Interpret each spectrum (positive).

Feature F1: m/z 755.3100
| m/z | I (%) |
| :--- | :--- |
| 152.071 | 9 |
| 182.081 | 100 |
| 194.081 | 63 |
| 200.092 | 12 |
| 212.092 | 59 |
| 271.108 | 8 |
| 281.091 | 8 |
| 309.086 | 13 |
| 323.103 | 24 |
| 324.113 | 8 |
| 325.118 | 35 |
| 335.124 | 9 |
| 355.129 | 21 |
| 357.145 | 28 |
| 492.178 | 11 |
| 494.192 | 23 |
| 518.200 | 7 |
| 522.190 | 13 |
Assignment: Unknown. Elutes at 222 s.

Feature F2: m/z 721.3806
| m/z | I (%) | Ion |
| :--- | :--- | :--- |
| 95.049 | 30 | C6H7O+ |
| 97.065 | 29 | C6H9O+ |
| 105.070 | 11 | C8H9+ |
| 111.081 | 16 | C7H11O+ |
| 145.101 | 21 | C11H13+ |
| 147.117 | 11 | C11H15+ |
| 151.112 | 10 | C10H15O+ |
| 159.117 | 13 | C12H15+ |
| 161.096 | 26 | C11H13O+ |
| 173.096 | 27 | C12H13O+ |
| 175.112 | 10 | C12H15O+ |
| 187.112 | 21 | C13H15O+ |
| 189.128 | 14 | C13H17O+ |
| 215.107 | 24 |  |
| 233.117 | 13 |  |
| 265.195 | 10 | C20H25+ |
| 463.285 | 40 | C30H39O4+ |
| 481.295 | 100 | C30H41O5+ |
Assignment: Tentative: Cucurbitacin B 2-O-beta-D-glucoside (C38H56O13, [M+H]+), OC1C(O)C(CO)OC(OC2CC3C(=CCC4C3(C)C(=O)CC3(C)C(C(C)(O)C(=O)C=CC(C)(C)OC(C)=O)C(O)CC43C)C(C)(C)C2=O)C1O, or a close isomer. Elutes at 223 s.

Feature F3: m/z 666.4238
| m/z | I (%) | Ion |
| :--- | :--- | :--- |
| 83.086 | 11 | C6H11+ |
| 85.029 | 21 | C4H5O2+ |
| 107.086 | 21 | C8H11+ |
| 109.101 | 40 | C8H13+ |
| 121.101 | 12 | C9H13+ |
| 159.117 | 23 | C12H15+ |
| 177.128 | 13 | C12H17O+ |
| 191.143 | 10 | C13H19O+ |
| 195.138 | 23 | C12H19O2+ |
| 243.175 | 47 | C17H23O+ |
| 327.232 | 100 | C22H31O2+ |
| 339.231 | 13 |  |
| 369.242 | 94 | C24H33O3+ |
| 433.309 | 11 |  |
| 439.323 | 48 | C29H43O3+ |
| 451.321 | 25 |  |
| 469.332 | 49 | C30H45O4+ (C6H15NO6 lost) |
| 487.342 | 20 | C30H47O5+ (C6H13NO5 lost) |
Assignment: C36H60NO10+; most likely C36H56O10 as [M+NH4]+. No structure assigned. Elutes at 228 s.

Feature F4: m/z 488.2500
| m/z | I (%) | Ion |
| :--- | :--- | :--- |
| 81.034 | 15 | C5H5O+ |
| 85.029 | 100 | C4H5O2+ |
| 87.008 | 24 | C3H3O3+ |
| 97.029 | 38 | C5H5O2+ |
| 99.044 | 18 | C5H7O2+ |
| 105.018 | 57 | C3H5O4+ |
| 108.045 | 9 |  |
| 109.029 | 38 | C6H5O2+ |
| 126.055 | 5 |  |
| 127.039 | 93 | C6H7O3+ |
| 129.018 | 5 | C5H5O4+ |
| 145.050 | 38 | C6H9O4+ |
| 147.029 | 5 | C5H7O5+ |
| 159.029 | 29 | C6H7O5+ |
| 167.107 | 11 | C10H15O2+ |
| 213.040 | 6 | C9H9O6+ |
| 231.050 | 29 | C9H11O7+ |
| 248.077 | 7 | C9H14NO7+ |
Assignment: C23H38NO10+; most likely C23H34O10 as [M+NH4]+. No structure assigned. Elutes at 232 s.
Chance of each structure for C23H34O10 [M+NH4]+: 0.10 CC(C)(C)c1cc(OC2OC(COC(=O)CC(=O)O)C(O)C(O)C2O)cc(C(C)(C)C)c1O (in silico); 0.90 something else

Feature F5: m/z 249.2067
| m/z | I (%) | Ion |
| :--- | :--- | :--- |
| 85.029 | 7 | C4H5O2+ (C9H24O2 lost) |
| 97.102 | 8 | C7H13+ (C6H16O4 lost) |
| 97.108 | 5 |  |
| 115.112 | 100 | C7H15O+ (C6H14O3 lost) |
| 117.091 | 49 | C6H13O2+ (C7H16O2 lost) |
| 161.097 | 28 |  |
| 173.154 | 61 | C10H21O2+ (C3H8O2 lost) |
Assignment: C13H29O4+; most likely C13H28O4 as [M+H]+. No structure assigned. Class: Organooxygen compounds. Elutes at 236 s.
Chance of each structure for C13H28O4 [M+H]+: 0.30 Tri(propylene glycol) butyl ether, CCCCOCC(C)OCC(C)OCC(C)O; 0.08 2-[2-(2-butoxypropoxy)propoxy]propan-1-ol, CCCCOC(C)COC(C)COC(C)CO; 0.04 1-[1-(2-butoxypropoxy)propan-2-yloxy]propan-2-ol, CCCCOC(C)COCC(C)OCC(C)O; 0.58 something else

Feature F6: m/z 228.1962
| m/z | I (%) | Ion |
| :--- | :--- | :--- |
| 81.070 | 41 | C6H9+ (C7H17NO2 lost) |
| 83.086 | 35 | C6H11+ (C7H15NO2 lost) |
| 93.070 | 13 | C7H9+ (C6H17NO2 lost) |
| 95.086 | 100 | C7H11+ (C6H15NO2 lost) |
| 97.101 | 29 | C7H13+ (C6H13NO2 lost) |
| 105.070 | 8 | C8H9+ (C5H17NO2 lost) |
| 107.086 | 9 | C8H11+ (C5H15NO2 lost) |
| 109.101 | 67 | C8H13+ (C5H13NO2 lost) |
| 111.081 | 12 | C7H11O+ (C6H15NO lost) |
| 119.086 | 20 | C9H11+ (C4H15NO2 lost) |
| 133.101 | 26 | C10H13+ (C3H13NO2 lost) |
| 137.096 | 9 |  |
| 147.117 | 13 | C11H15+ (C2H11NO2 lost) |
| 151.148 | 11 | C11H19+ (C2H7NO2 lost) |
| 175.148 | 76 | C13H19+ (2 H2O + NH3 lost) |
| 193.159 | 28 | C13H21O+ (H2O + NH3 lost) |
| 211.169 | 10 | C13H23O2+ (NH3 lost) |
| 228.196 | 12 | C13H26NO2+ (precursor) |
Assignment: Ion formula C13H26NO2+; adduct and structure open. Class: Fatty Acyls. Elutes at 244 s.

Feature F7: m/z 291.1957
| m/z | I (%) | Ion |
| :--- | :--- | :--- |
| 83.086 | 11 | C6H11+ |
| 95.086 | 15 | C7H11+ (C11H16O3 lost) |
| 107.049 | 14 | C7H7O+ (C11H20O2 lost) |
| 107.086 | 9 | C8H11+ (C10H16O3 lost) |
| 111.081 | 36 | C7H11O+ (C11H16O2 lost) |
| 119.086 | 8 | C9H11+ (C9H16O3 lost) |
| 123.081 | 18 | C8H11O+ (C10H16O2 lost) |
| 133.101 | 9 | C10H13+ (C8H14O3 lost) |
| 151.076 | 100 | C9H11O2+ (C9H16O lost) |
| 157.101 | 8 | C12H13+ (C6H14O3 lost) |
| 173.133 | 14 | C13H17+ (C5H10O3 lost) |
| 189.128 | 31 | C13H17O+ (C5H10O2 lost) |
| 191.143 | 32 | C13H19O+ (C5H8O2 lost) |
| 197.117 | 15 | C11H17O3+ (C7H10 lost) |
| 207.138 | 80 | C13H19O2+ (C5H8O lost) |
| 215.143 | 8 | C15H19O+ (C3H8O2 lost) |
| 233.154 | 99 | C15H21O2+ (C3H6O lost) |
| 291.195 | 54 | C18H27O3+ (precursor) |
Assignment: Ion formula C18H27O3+; adduct and structure open. Possibly formed in the source. Elutes at 246 s.

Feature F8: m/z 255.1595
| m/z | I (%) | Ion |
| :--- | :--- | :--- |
| 95.086 | 5 | C7H11+ (C7H12O4 lost) |
| 109.101 | 17 | C8H13+ (C6H10O4 lost) |
| 111.081 | 3 |  |
| 123.117 | 2 |  |
| 125.096 | 4 |  |
| 135.080 | 4 | C9H11O+ (C5H12O3 lost) |
| 137.096 | 6 | C9H13O+ (C5H10O3 lost) |
| 139.076 | 12 | C8H11O2+ (C6H12O2 lost) |
| 149.133 | 11 | C11H17+ (C3H6O4 lost) |
| 151.112 | 2 |  |
| 151.148 | 12 | C11H19+ (C3H4O4 lost) |
| 153.091 | 3 |  |
| 167.143 | 9 | C11H19O+ (C3H4O3 lost) |
| 175.148 | 2 |  |
| 191.143 | 4 |  |
| 193.159 | 4 | C13H21O+ (CH2O3 lost) |
| 195.138 | 100 | C12H19O2+ (C2H4O2 lost) |
| 255.159 | 11 | C14H23O4+ (precursor) |
Assignment: Ion formula C14H23O4+; adduct and structure open. Elutes at 250 s.

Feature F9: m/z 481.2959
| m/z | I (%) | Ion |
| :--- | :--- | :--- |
| 95.049 | 79 | C6H7O+ |
| 97.065 | 25 | C6H9O+ |
| 105.070 | 20 | C8H9+ |
| 107.086 | 18 | C8H11+ |
| 111.080 | 18 | C7H11O+ |
| 121.101 | 14 | C9H13+ |
| 123.081 | 24 | C8H11O+ |
| 133.101 | 15 | C10H13+ |
| 145.101 | 21 | C11H13+ |
| 147.117 | 36 | C11H15+ |
| 159.117 | 16 | C12H15+ |
| 161.096 | 14 | C11H13O+ |
| 161.133 | 17 | C12H17+ |
| 171.117 | 18 | C13H15+ |
| 175.112 | 14 | C12H15O+ |
| 189.128 | 31 | C13H17O+ |
| 463.284 | 21 | C30H39O4+ (H2O lost) |
| 481.296 | 100 | C30H41O5+ (precursor) |
Assignment: Ion formula C30H41O5+; adduct and structure open. Class: Steroids and steroid derivatives. Elutes at 264 s.

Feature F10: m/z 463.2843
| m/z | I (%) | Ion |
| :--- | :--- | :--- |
| 95.049 | 41 | C6H7O+ |
| 105.070 | 26 | C8H9+ |
| 107.086 | 19 | C8H11+ |
| 119.086 | 23 | C9H11+ |
| 133.101 | 39 | C10H13+ |
| 145.101 | 23 | C11H13+ |
| 157.101 | 20 | C12H13+ |
| 159.117 | 44 | C12H15+ |
| 161.096 | 100 | C11H13O+ |
| 161.132 | 19 | C12H17+ |
| 171.117 | 24 | C13H15+ |
| 175.112 | 18 | C12H15O+ |
| 185.132 | 17 | C14H17+ |
| 187.112 | 19 | C13H15O+ |
| 189.128 | 22 | C13H17O+ |
| 231.102 | 51 | C14H15O3+ |
| 445.274 | 23 | C30H37O3+ (H2O lost) |
| 463.284 | 97 | C30H39O4+ (precursor) |
Assignment: Ion formula C30H39O4+; adduct and structure open. Elutes at 265 s.

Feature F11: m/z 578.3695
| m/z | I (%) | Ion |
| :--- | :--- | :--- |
| 95.086 | 27 | C7H11+ |
| 111.044 | 7 | C6H7O2+ |
| 113.096 | 100 | C7H13O+ |
| 121.101 | 7 | C9H13+ |
| 123.080 | 13 | C8H11O+ |
| 141.091 | 8 | C8H13O2+ |
| 145.101 | 8 | C11H13+ |
| 147.117 | 7 | C11H15+ |
| 149.096 | 11 | C10H13O+ |
| 163.112 | 10 | C11H15O+ |
| 167.107 | 18 | C10H15O2+ |
| 175.112 | 6 | C12H15O+ |
| 185.117 | 6 | C10H17O3+ |
| 189.128 | 12 | C13H17O+ |
| 241.159 | 8 |  |
| 465.300 | 23 | C30H41O4+ (C2H11NO4 lost) |
| 483.311 | 49 | C30H43O5+ (C2H9NO3 lost) |
| 501.321 | 22 | C30H45O6+ (C2H7NO2 lost) |
Assignment: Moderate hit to Dihydrocucurbitacin b, CC(=O)OC(C)(C)CCC(=O)C(C)(O)C1C(O)CC2(C)C3CC=C4C(CC(O)C(=O)C4(C)C)C3(C)C(=O)CC12C; C32H48O8 as [M+NH4]+. The formula is firmer than the structure. Elutes at 270 s.

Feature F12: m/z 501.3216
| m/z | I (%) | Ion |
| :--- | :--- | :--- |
| 95.086 | 32 | C7H11+ |
| 107.085 | 7 | C8H11+ |
| 111.044 | 8 | C6H7O2+ |
| 113.096 | 100 | C7H13O+ |
| 121.101 | 8 | C9H13+ |
| 123.081 | 14 | C8H11O+ |
| 141.091 | 7 | C8H13O2+ |
| 145.101 | 6 |  |
| 147.117 | 9 |  |
| 149.096 | 13 | C10H13O+ |
| 159.117 | 7 | C12H15+ |
| 163.112 | 10 | C11H15O+ |
| 167.107 | 18 | C10H15O2+ |
| 185.117 | 6 | C10H17O3+ |
| 189.128 | 13 | C13H17O+ |
| 241.159 | 7 | C17H21O+ |
| 465.299 | 14 | C30H41O4+ (2 H2O lost) |
| 483.311 | 23 | C30H43O5+ (H2O lost) |
Assignment: Level 3: related to the [M+H-H2O]+ ion of Cucurbitacin IIb, CC(C)(O)CCC(=O)C(C)(O)C1C(O)CC2(C)C3CC=C4C(CC(O)C(O)C4(C)C)C3(C)C(=O)CC12C, with -H2 (-2.0157 Da). That gives C30H45O6+. The scaffold is a hypothesis. May be an in-source fragment of F11. Elutes at 270 s.

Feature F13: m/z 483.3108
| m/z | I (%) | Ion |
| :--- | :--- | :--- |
| 95.086 | 39 | C7H11+ |
| 97.065 | 28 | C6H9O+ |
| 107.086 | 26 | C8H11+ |
| 113.096 | 47 | C7H13O+ |
| 119.086 | 21 | C9H11+ |
| 123.081 | 96 | C8H11O+ |
| 145.101 | 25 | C11H13+ |
| 147.117 | 44 | C11H15+ |
| 157.102 | 21 | C12H13+ |
| 159.117 | 26 | C12H15+ |
| 163.113 | 24 | C11H15O+ |
| 171.117 | 23 | C13H15+ |
| 189.127 | 44 | C13H17O+ |
| 199.148 | 28 | C15H19+ |
| 241.159 | 24 | C17H21O+ |
| 423.290 | 30 | C28H39O3+ (C2H4O2 lost) |
| 465.301 | 68 | C30H41O4+ (H2O lost) |
| 483.311 | 100 | C30H43O5+ (precursor) |
Assignment: Level 3: related to the [M+H-2H2O]+ ion of Cucurbitacin D, CC(C)(O)C=CC(=O)C(C)(O)C1C(O)CC2(C)C3CC=C4C(CC(O)C(=O)C4(C)C)C3(C)C(=O)CC12C, with +H2 (+2.0157 Da). Ion formula C30H43O5+. The scaffold is a hypothesis. May be an in-source fragment of F11. Elutes at 271 s.

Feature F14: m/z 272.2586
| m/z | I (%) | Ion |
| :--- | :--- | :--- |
| 86.060 | 6 | C4H8NO+ (C12H26O lost) |
| 100.076 | 15 | C5H10NO+ (C11H24O lost) |
| 195.138 | 3 |  |
| 254.248 | 100 | C16H32NO+ (H2O lost) |
| 255.159 | 2 |  |
| 272.258 | 30 | C16H34NO2+ (precursor) |
Assignment: C16H34NO2+; most likely C16H33NO2 as [M+H]+. No structure assigned. Elutes at 273 s.
Chance of each structure for C16H33NO2 [M+H]+: 0.11 CCCCCCCCCCCCN1CCOC(O)C1 (in silico); 0.89 something else

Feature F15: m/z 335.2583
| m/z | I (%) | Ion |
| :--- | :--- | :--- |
| 79.055 | 26 | C6H7+ |
| 81.070 | 51 | C6H9+ |
| 91.054 | 7 | C7H7+ |
| 93.070 | 32 | C7H9+ |
| 95.086 | 57 | C7H11+ |
| 105.070 | 5 | C8H9+ |
| 107.086 | 31 | C8H11+ |
| 109.101 | 27 | C8H13+ |
| 119.086 | 7 | C9H11+ |
| 121.101 | 17 | C9H13+ |
| 123.117 | 7 | C9H15+ |
| 133.101 | 5 | C10H13+ |
| 135.117 | 14 | C10H15+ |
| 145.101 | 5 | C11H13+ (C10H22O3 lost) |
| 147.116 | 5 | C11H15+ (C10H20O3 lost) |
| 159.118 | 3 | C12H15+ (C9H20O3 lost) |
| 261.218 | 4 |  |
| 335.258 | 100 | C21H35O3+ (precursor) |
Assignment: Ion formula C21H35O3+; adduct and structure open. Elutes at 275 s.

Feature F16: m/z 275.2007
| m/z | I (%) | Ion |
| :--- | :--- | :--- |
| 93.070 | 32 | C7H9+ (C11H18O2 lost) |
| 95.086 | 21 | C7H11+ (C11H16O2 lost) |
| 107.086 | 24 | C8H11+ (C10H16O2 lost) |
| 109.065 | 22 | C7H9O+ (C11H18O lost) |
| 119.086 | 39 | C9H11+ (C9H16O2 lost) |
| 121.101 | 42 | C9H13+ (C9H14O2 lost) |
| 131.085 | 31 | C10H11+ (C8H16O2 lost) |
| 133.101 | 34 | C10H13+ (C8H14O2 lost) |
| 135.081 | 45 | C9H11O+ (C9H16O lost) |
| 137.096 | 27 | C9H13O+ (C9H14O lost) |
| 145.101 | 31 | C11H13+ (C7H14O2 lost) |
| 157.102 | 36 | C12H13+ (C6H14O2 lost) |
| 159.117 | 53 | C12H15+ (C6H12O2 lost) |
| 173.133 | 100 | C13H17+ (C5H10O2 lost) |
| 183.117 | 24 |  |
| 199.148 | 31 | C15H19+ (C3H8O2 lost) |
| 257.189 | 29 |  |
| 275.201 | 45 | C18H27O2+ (precursor) |
Assignment: Ion formula C18H27O2+; adduct and structure open. Class: Prenol lipids. Elutes at 276 s.

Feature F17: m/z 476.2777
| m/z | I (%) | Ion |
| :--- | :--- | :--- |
| 79.054 | 7 | C6H7+ |
| 81.070 | 17 | C6H9+ |
| 83.086 | 2 |  |
| 91.054 | 4 |  |
| 93.070 | 11 | C7H9+ |
| 95.086 | 17 | C7H11+ |
| 105.070 | 3 |  |
| 107.086 | 6 | C8H11+ |
| 109.101 | 8 | C8H13+ |
| 119.086 | 5 | C9H11+ |
| 121.101 | 7 | C9H13+ |
| 123.117 | 3 |  |
| 131.086 | 2 |  |
| 133.101 | 3 |  |
| 135.117 | 4 | C10H15+ |
| 149.133 | 2 |  |
| 304.263 | 2 |  |
| 335.258 | 100 | C21H35O3+ (C2H8NO4P lost) |
Assignment: Fragments are those of a lysophosphatidylethanolamine. Mass fits LPE 18:3, C23H42NO7P, as [M+H]+. Elutes at 287 s.

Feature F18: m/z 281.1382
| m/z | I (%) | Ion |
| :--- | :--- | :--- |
| 81.034 | 4 | C5H5O+ |
| 83.049 | 10 | C5H7O+ (C10H14O4 lost) |
| 85.029 | 11 | C4H5O2+ (C11H16O3 lost) |
| 87.045 | 2 |  |
| 91.039 | 6 | C3H7O3+ (C12H14O2 lost) |
| 91.054 | 3 |  |
| 99.044 | 3 |  |
| 105.070 | 2 |  |
| 107.086 | 57 | C8H11+ (C7H10O5 lost) |
| 111.044 | 9 | C6H7O2+ (C9H14O3 lost) |
| 119.086 | 7 | C9H11+ (C6H10O5 lost) |
| 129.055 | 9 | C6H9O3+ (C9H12O2 lost) |
| 135.081 | 100 | C9H11O+ (C6H10O4 lost) |
| 147.065 | 7 | C6H11O4+ (C9H10O lost) |
| 281.138 | 1 | C15H21O5+ (precursor) |
Assignment: Ion formula C15H21O5+; adduct and structure open. Elutes at 289 s.
Chance of each structure for C15H22O6 [M+H-H2O]+: 0.09 Cc1ccc(C2OC(CO)C(O)C(C(O)CO)O2)cc1C; 0.05 Cc1ccc(C2OCC(O)C(C(O)C(O)CO)O2)c(C)c1; 0.86 something else

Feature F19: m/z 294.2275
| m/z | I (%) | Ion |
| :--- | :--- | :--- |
| 87.044 | 84 | C4H7O2+ |
| 115.112 | 100 | C7H15O+ (C7H17NO4 lost) |
| 117.091 | 23 | C6H13O2+ (C8H19NO3 lost) |
| 173.154 | 76 | C10H21O2+ (C4H11NO3 lost) |
| 237.143 | 6 |  |
Assignment: C14H32NO5+; most likely C14H28O5 as [M+NH4]+. No structure assigned. Elutes at 294 s.
Chance of each structure for C14H28O5 [M+NH4]+: 0.09 2-[2-(2-butoxypropoxy)propoxy]propyl formate, CCCCOC(C)COC(C)COC(C)COC=O; 0.07 CCCCOCC(C)OCC(C)OCC(C)OC=O (in silico); 0.03 CCCCOCCCOCCCOCCCOC=O (in silico); 0.03 2-[2-(2-butan-2-yloxypropoxy)propoxy]propyl formate, CCC(C)OC(C)COC(C)COC(C)COC=O; 0.78 something else

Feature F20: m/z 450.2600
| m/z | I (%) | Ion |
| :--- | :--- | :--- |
| 79.054 | 12 | C6H7+ |
| 81.070 | 27 | C6H9+ |
| 93.070 | 15 | C7H9+ |
| 95.086 | 29 | C7H11+ |
| 98.984 | 15 | H4O4P+ |
| 107.086 | 12 | C8H11+ |
| 109.101 | 13 | C8H13+ |
| 119.086 | 7 | C9H11+ |
| 121.101 | 9 | C9H13+ |
| 133.101 | 7 | C10H13+ |
| 135.117 | 10 | C10H15+ |
| 147.117 | 6 | C11H15+ |
| 149.132 | 7 | C11H17+ |
| 155.011 | 8 | C3H8O5P+ |
| 173.021 | 7 | C3H10O6P+ |
| 243.211 | 10 | C18H27+ |
| 261.222 | 22 | C18H29O+ (C3H12NO6P lost) |
| 335.258 | 100 |  |
Assignment: Ion formula C21H41NO7P+; adduct and structure open. Class: Glycerophospholipids. Elutes at 298 s.

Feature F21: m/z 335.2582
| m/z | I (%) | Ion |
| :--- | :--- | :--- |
| 79.054 | 25 | C6H7+ |
| 81.070 | 60 | C6H9+ |
| 91.054 | 13 | C7H7+ |
| 93.070 | 35 | C7H9+ |
| 95.086 | 55 | C7H11+ |
| 105.070 | 10 | C8H9+ |
| 107.086 | 23 | C8H11+ |
| 109.101 | 29 | C8H13+ |
| 119.086 | 12 | C9H11+ |
| 121.101 | 24 | C9H13+ |
| 123.117 | 9 | C9H15+ |
| 131.086 | 9 | C10H11+ |
| 133.101 | 11 | C10H13+ |
| 135.117 | 18 | C10H15+ |
| 147.117 | 8 | C11H15+ (C10H20O3 lost) |
| 149.133 | 10 | C11H17+ (C10H18O3 lost) |
| 261.221 | 9 | C18H29O+ (C3H6O2 lost) |
| 335.258 | 100 | C21H35O3+ (precursor) |
Assignment: Ion formula C21H35O3+; adduct and structure open. Elutes at 299 s.

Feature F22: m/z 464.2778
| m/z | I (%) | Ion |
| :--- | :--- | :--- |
| 79.054 | 8 | C6H7+ |
| 81.070 | 20 | C6H9+ |
| 91.054 | 4 | C7H7+ |
| 93.070 | 12 | C7H9+ |
| 95.086 | 20 | C7H11+ |
| 107.086 | 8 | C8H11+ |
| 109.101 | 10 | C8H13+ |
| 113.000 | 18 | CH6O4P+ |
| 119.086 | 4 | C9H11+ |
| 121.101 | 10 | C9H13+ |
| 123.117 | 4 |  |
| 131.086 | 4 | C10H11+ |
| 133.101 | 4 | C10H13+ |
| 135.117 | 7 | C10H15+ |
| 149.133 | 4 | C11H17+ |
| 169.026 | 16 | C4H10O5P+ |
| 261.221 | 7 | C18H29O+ |
| 335.258 | 100 | C21H35O3+ (CH8NO4P lost) |
Assignment: Ion formula C22H43NO7P+; adduct and structure open. Class: Glycerophospholipids. Elutes at 300 s.

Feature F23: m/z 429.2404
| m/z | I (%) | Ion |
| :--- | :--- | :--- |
| 79.054 | 3 |  |
| 81.070 | 6 | C6H9+ |
| 93.070 | 6 | C7H9+ |
| 95.086 | 6 | C7H11+ |
| 107.086 | 5 | C8H11+ |
| 109.101 | 4 |  |
| 113.000 | 64 | CH6O4P+ |
| 119.085 | 3 |  |
| 121.101 | 6 | C9H13+ |
| 133.101 | 4 |  |
| 135.117 | 6 | C10H15+ |
| 149.133 | 5 | C11H17+ |
| 159.117 | 3 |  |
| 163.148 | 3 |  |
| 169.026 | 100 | C4H10O5P+ |
| 173.133 | 4 |  |
| 243.211 | 7 | C18H27+ (C4H11O6P lost) |
| 261.221 | 17 | C18H29O+ (C4H9O5P lost) |
Assignment: Ion formula C22H38O6P+; adduct and structure open. Another ion of the same compound would help confirm this. Elutes at 301 s.

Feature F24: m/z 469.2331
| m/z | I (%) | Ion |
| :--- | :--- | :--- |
| 79.055 | 8 | C6H7+ |
| 81.070 | 14 | C6H9+ |
| 83.086 | 2 |  |
| 91.054 | 3 |  |
| 93.070 | 9 | C7H9+ |
| 95.086 | 12 | C7H11+ |
| 105.070 | 3 |  |
| 107.086 | 6 | C8H11+ |
| 109.101 | 7 | C8H13+ |
| 119.086 | 3 |  |
| 121.101 | 5 | C9H13+ |
| 133.101 | 2 |  |
| 134.982 | 100 | CH5NaO4P+ |
| 135.117 | 3 |  |
| 209.019 | 3 |  |
| 335.258 | 39 | C21H35O3+ (CH4NaO4P lost) |
| 357.240 | 19 |  |
| 469.233 | 40 | C22H39NaO7P+ (precursor) |
Assignment: C22H39NaO7P+; most likely C22H39O7P as [M+Na]+. No structure assigned. Elutes at 301 s.

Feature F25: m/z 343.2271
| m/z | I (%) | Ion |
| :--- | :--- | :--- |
| 81.070 | 21 | C6H9+ |
| 93.070 | 52 | C7H9+ |
| 95.049 | 49 | C6H7O+ |
| 95.086 | 42 | C7H11+ |
| 97.065 | 24 | C6H9O+ |
| 105.070 | 66 | C8H9+ |
| 107.086 | 45 | C8H11+ |
| 117.070 | 23 | C9H9+ |
| 119.086 | 22 | C9H11+ |
| 121.101 | 22 | C9H13+ |
| 123.081 | 23 | C8H11O+ |
| 135.081 | 35 | C9H11O+ |
| 145.101 | 100 | C11H13+ (C11H18O3 lost) |
| 151.076 | 51 | C9H11O2+ (C13H20O lost) |
| 163.112 | 57 | C11H15O+ (C11H16O2 lost) |
| 165.092 | 24 | C10H13O2+ (C12H18O lost) |
| 221.154 | 35 | C14H21O2+ (C8H10O lost) |
| 343.227 | 72 | C22H31O3+ (precursor) |
Assignment: Ion formula C22H31O3+; adduct and structure open. Elutes at 302 s.

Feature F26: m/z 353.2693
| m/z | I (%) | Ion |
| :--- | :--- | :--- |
| 79.055 | 17 | C6H7+ |
| 81.070 | 49 | C6H9+ |
| 93.070 | 32 | C7H9+ |
| 95.086 | 49 | C7H11+ |
| 107.086 | 31 | C8H11+ |
| 109.101 | 38 | C8H13+ |
| 121.101 | 34 | C9H13+ |
| 123.117 | 21 | C9H15+ |
| 135.117 | 35 | C10H15+ |
| 147.117 | 16 | C11H15+ |
| 149.133 | 28 | C11H17+ |
| 159.117 | 24 | C12H15+ (C9H22O4 lost) |
| 161.132 | 17 | C12H17+ (C9H20O4 lost) |
| 163.148 | 19 | C12H19+ (C9H18O4 lost) |
| 173.133 | 17 | C13H17+ (C8H20O4 lost) |
| 243.212 | 30 | C18H27+ (C3H10O4 lost) |
| 261.221 | 100 | C18H29O+ (C3H8O3 lost) |
| 353.269 | 18 | C21H37O4+ (precursor) |
Assignment: Ion formula C21H37O4+; adduct and structure open. Elutes at 302 s.

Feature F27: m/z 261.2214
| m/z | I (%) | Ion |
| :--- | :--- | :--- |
| 79.054 | 17 | C6H7+ (C12H22O lost) |
| 81.070 | 26 | C6H9+ (C12H20O lost) |
| 91.054 | 11 | C7H7+ (C11H22O lost) |
| 93.070 | 32 | C7H9+ (C11H20O lost) |
| 95.086 | 22 | C7H11+ (C11H18O lost) |
| 105.071 | 6 | C8H9+ (C10H20O lost) |
| 107.086 | 25 | C8H11+ (C10H18O lost) |
| 111.044 | 6 |  |
| 121.101 | 35 | C9H13+ (C9H16O lost) |
| 133.101 | 12 | C10H13+ (C8H16O lost) |
| 135.117 | 26 | C10H15+ (C8H14O lost) |
| 147.117 | 7 | C11H15+ (C7H14O lost) |
| 149.133 | 28 | C11H17+ (C7H12O lost) |
| 161.133 | 6 | C12H17+ (C6H12O lost) |
| 163.148 | 28 | C12H19+ (C6H10O lost) |
| 173.132 | 10 | C13H17+ (C5H12O lost) |
| 243.210 | 37 | C18H27+ (H2O lost) |
| 261.221 | 100 | C18H29O+ (precursor) |
Assignment: Ion formula C18H29O+; adduct and structure open. Elutes at 303 s.

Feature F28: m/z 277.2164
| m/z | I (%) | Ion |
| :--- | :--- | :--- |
| 79.055 | 63 | C6H7+ (C12H22O2 lost) |
| 81.070 | 28 | C6H9+ (C12H20O2 lost) |
| 83.086 | 10 | C6H11+ (C12H18O2 lost) |
| 91.054 | 15 | C7H7+ (C11H22O2 lost) |
| 93.070 | 100 | C7H9+ (C11H20O2 lost) |
| 95.086 | 25 | C7H11+ (C11H18O2 lost) |
| 97.101 | 10 | C7H13+ (C11H16O2 lost) |
| 105.070 | 12 | C8H9+ (C10H20O2 lost) |
| 107.086 | 71 | C8H11+ (C10H18O2 lost) |
| 109.102 | 18 | C8H13+ (C10H16O2 lost) |
| 119.086 | 13 | C9H11+ (C9H18O2 lost) |
| 121.101 | 79 | C9H13+ (C9H16O2 lost) |
| 133.101 | 25 | C10H13+ (C8H16O2 lost) |
| 135.117 | 88 | C10H15+ (C8H14O2 lost) |
| 147.116 | 14 | C11H15+ (C7H14O2 lost) |
| 149.133 | 46 | C11H17+ (C7H12O2 lost) |
| 161.132 | 10 | C12H17+ (C6H12O2 lost) |
| 277.217 | 82 | C18H29O2+ (precursor) |
Assignment: Ion formula C18H29O2+; adduct and structure open. Elutes at 304 s.

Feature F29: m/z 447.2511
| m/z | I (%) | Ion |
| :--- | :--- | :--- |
| 79.054 | 14 | C6H7+ |
| 81.070 | 35 | C6H9+ |
| 93.070 | 21 | C7H9+ |
| 95.086 | 33 | C7H11+ |
| 105.070 | 8 | C8H9+ |
| 107.086 | 18 | C8H11+ |
| 109.101 | 18 | C8H13+ |
| 113.000 | 58 | CH6O4P+ |
| 119.086 | 10 | C9H11+ |
| 121.101 | 16 | C9H13+ |
| 131.086 | 8 | C10H11+ |
| 133.101 | 9 | C10H13+ |
| 135.117 | 13 | C10H15+ |
| 149.133 | 9 | C11H17+ |
| 169.026 | 53 | C4H10O5P+ |
| 243.211 | 11 | C18H27+ |
| 261.221 | 24 | C18H29O+ (C4H11O6P lost) |
| 335.258 | 100 | C21H35O3+ (CH5O4P lost) |
Assignment: C22H40O7P+; most likely C22H39O7P as [M+H]+. No structure assigned. Class: Glycerophospholipids. Elutes at 304 s.
Chance of each structure for C22H39O7P [M+H]+: 0.11 CCC=CCC=CCC=CCCCCCCCC(=O)OCC(O)COP(=O)(O)OC (in silico); 0.04 CCC=CCC=CCC=CCCCCCCCC(=O)OC(CO)COP(=O)(O)OC (in silico); 0.85 something else

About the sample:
Organism or sample type: Cucumis melo
Mass spectrometer: q-exactive
Material: leaf
Time: 45 days plant
Treatment: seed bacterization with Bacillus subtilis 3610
Title: Bacterized plants 2 - control and 3610
Tags: Bacillus, melon
Accession: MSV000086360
